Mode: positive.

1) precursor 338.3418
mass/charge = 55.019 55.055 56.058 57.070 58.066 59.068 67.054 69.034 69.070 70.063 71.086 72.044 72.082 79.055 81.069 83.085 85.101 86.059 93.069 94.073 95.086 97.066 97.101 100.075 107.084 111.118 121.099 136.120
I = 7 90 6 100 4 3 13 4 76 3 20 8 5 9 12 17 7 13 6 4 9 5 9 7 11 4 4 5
ion = [C3H3O+] [C4H7+] - [C4H9+] - - [C5H7+] - [C5H9+] - [C5H11+] [C3H6NO+] - [C6H7+] [C6H9+] [C6H11+] [C6H13+] - [C7H9+] - [C7H11+] [C6H9O+] [C7H13+] [C5H10NO+] - - - -
Interpretation: The ion is C22H44NO+. Likely class: Fatty Acyls. Eluted at 8.9 min.

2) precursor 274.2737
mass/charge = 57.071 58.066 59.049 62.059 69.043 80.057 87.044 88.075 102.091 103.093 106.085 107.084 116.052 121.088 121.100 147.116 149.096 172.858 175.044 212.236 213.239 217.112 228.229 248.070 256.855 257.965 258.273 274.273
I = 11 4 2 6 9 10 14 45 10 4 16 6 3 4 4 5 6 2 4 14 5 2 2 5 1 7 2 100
ion = - [C3H8N+] [C3H7O+] - - - [C4H7O2+] [C4H10NO+] [C5H12NO+] - [C4H12NO2+] - - - - - - - - [C14H30N+] - - - - - - - [precursor]
Interpretation: The ion is C16H36NO2+. Eluted at 6.2 min.
Chance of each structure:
- Palmitic acid, CCCCCCCCCCCCCCCC(=O)O as [M+NH4]+: 0.30
- Lauryldiethanolamine, CCCCCCCCCCCCN(CCO)CCO as [M+H]+: 0.30
- none of these: 0.40

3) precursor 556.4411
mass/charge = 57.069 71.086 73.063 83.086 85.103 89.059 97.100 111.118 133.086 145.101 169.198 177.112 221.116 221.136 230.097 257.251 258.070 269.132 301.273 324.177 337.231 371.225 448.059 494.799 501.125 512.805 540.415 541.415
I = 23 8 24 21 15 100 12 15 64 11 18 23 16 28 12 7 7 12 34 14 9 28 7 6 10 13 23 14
ion = [C4H9+] [C5H11+] - [C6H11+] - [C4H9O2+] [C7H13+] [C8H15+] [C6H13O3+] [C11H13+] - [C8H17O4+] - - - - - - [C18H37O3+] - - - - - - - - -
Interpretation: Likely formula C28H58O9 ([M+NH4]+, ion C28H62NO9+). Likely class: Organooxygen compounds. Eluted at 3.8 min.
Chance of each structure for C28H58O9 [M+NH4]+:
- Octaethylene glycol monododecyl ether, CCCCCCCCCCCCOCCOCCOCCOCCOCCOCCOCCOCCO: 0.50
- CCCCCCOCCOCCOCCOCCOCCOCCOCCOCCOCCCCCC: 0.04
- CCCCCCCCCCCCC(O)COCCOCCOCCOCCOCCOCCOCCO: 0.03
- none of these: 0.43

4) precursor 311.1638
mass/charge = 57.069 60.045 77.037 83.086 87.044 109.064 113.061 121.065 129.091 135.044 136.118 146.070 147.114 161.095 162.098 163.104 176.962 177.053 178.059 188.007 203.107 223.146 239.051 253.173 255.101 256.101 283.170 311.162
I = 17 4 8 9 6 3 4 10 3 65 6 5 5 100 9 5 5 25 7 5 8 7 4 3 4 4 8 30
ion = [C4H9+ (piece *C(C)(C)C)] - - [C6H11+] [C4H7O2+] - - [C8H9O+] - [C8H7O2+ methylenedioxybenzyl or methoxybenzoyl] - - - [C11H13O+ (piece *C(=O)c1ccc(C(C)(C)C)cc1)] - - - - - - [C13H15O2+ (piece *C(=O)CC(=O)c1ccc(C(C)(C)C)cc1)] - - - [C16H15O3+ (piece *c1ccc(C(=O)CC(=O)c2ccc(OC)cc2)cc1)] - [C19H23O2+] [precursor]
Interpretation: [M+H]+ of C20H22O3: Avobenzone, COc1ccc(C(=O)CC(=O)c2ccc(C(C)(C)C)cc2)cc1. Likely class: Linear 1,3-diarylpropanoids. Eluted at 6.0 min.
Chance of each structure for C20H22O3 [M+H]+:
- Avobenzone, COc1ccc(C(=O)CC(=O)c2ccc(C(C)(C)C)cc2)cc1: 0.92
- none of these: 0.08

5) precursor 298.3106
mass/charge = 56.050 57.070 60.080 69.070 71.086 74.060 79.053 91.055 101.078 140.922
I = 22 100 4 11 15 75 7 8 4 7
ion = [C3H6N+] [C4H9+] - [C5H9+] [C5H11+] [C3H8NO+] [C6H7+] - - -
Interpretation: Likely formula C19H39NO ([M+H]+, ion C19H40NO+). Eluted at 8.2 min.

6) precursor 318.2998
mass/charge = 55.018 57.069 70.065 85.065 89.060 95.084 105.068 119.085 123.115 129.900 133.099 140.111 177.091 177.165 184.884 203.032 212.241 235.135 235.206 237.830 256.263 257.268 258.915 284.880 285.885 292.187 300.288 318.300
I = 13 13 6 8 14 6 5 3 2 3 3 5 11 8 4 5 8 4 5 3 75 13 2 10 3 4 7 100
ion = [C3H3O+] [C4H9+] [C4H8N+] [C5H9O+] - - - [C9H11+] - - - - - - - - - - - - [C16H34NO+] - - - - - [C18H38NO2+] [precursor]
Interpretation: The ion is C18H40NO3+. Eluted at 4.9 min.
Chance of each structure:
- 2-hydroxyoctadecanoate, CCCCCCCCCCCCCCCCC(O)C(=O)O as [M+NH4]+: 0.06
- dodecyl-tris(2-hydroxyethyl)azanium, CCCCCCCCCCCC[N+](CCO)(CCO)CCO as [M]+: 0.05
- none of these: 0.89

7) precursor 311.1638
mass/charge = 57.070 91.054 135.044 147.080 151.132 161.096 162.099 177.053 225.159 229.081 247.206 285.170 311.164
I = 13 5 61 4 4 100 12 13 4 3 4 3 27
ion = [C4H9+ (piece *C(C)(C)C)] [C7H7+] [C8H7O2+ methylenedioxybenzyl or methoxybenzoyl] - - [C11H13O+ (piece *C(=O)c1ccc(C(C)(C)C)cc1)] - - - - - - [precursor]
Interpretation: [M+H]+ of C20H22O3: Avobenzone, COc1ccc(C(=O)CC(=O)c2ccc(C(C)(C)C)cc2)cc1. Likely class: Linear 1,3-diarylpropanoids. Eluted at 6.5 min.
Chance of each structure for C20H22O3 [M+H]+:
- Avobenzone, COc1ccc(C(=O)CC(=O)c2ccc(C(C)(C)C)cc2)cc1: 0.94
- none of these: 0.06

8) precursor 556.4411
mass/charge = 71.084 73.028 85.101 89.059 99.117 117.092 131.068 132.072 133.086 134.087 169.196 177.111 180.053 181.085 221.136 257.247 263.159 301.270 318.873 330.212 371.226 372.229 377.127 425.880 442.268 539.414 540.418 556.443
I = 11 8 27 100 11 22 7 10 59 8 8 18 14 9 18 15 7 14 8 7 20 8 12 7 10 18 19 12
ion = - [C3H5O2+] [C6H13+] [C4H9O2+] [C7H15+] - - - [C6H13O3+] - [C12H25+] - - - - [C16H33O2+] - - - - [C16H35O9+] - - - - [C28H59O9+] - [precursor]
Interpretation: Likely formula C28H58O9 ([M+NH4]+, ion C28H62NO9+). Likely class: Organooxygen compounds. Eluted at 4.7 min.
Chance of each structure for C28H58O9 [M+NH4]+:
- Octaethylene glycol monododecyl ether, CCCCCCCCCCCCOCCOCCOCCOCCOCCOCCOCCOCCO: 0.50
- none of these: 0.50

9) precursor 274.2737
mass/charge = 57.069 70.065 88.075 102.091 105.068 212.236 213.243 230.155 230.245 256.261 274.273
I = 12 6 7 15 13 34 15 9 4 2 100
ion = [C4H9+] [C4H8N+] [C4H10NO+] [C5H12NO+] - [C14H30N+] - - - - [precursor]
Interpretation: Likely formula C16H35NO2 ([M+H]+, ion C16H36NO2+). Eluted at 12.7 min.
Chance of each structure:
- Lauryldiethanolamine, CCCCCCCCCCCCN(CCO)CCO as [M+H]+: 0.45
- Palmitic acid, CCCCCCCCCCCCCCCC(=O)O as [M+NH4]+: 0.10
- none of these: 0.45

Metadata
MS platform: 6545 Q-TOF LC/MS
Study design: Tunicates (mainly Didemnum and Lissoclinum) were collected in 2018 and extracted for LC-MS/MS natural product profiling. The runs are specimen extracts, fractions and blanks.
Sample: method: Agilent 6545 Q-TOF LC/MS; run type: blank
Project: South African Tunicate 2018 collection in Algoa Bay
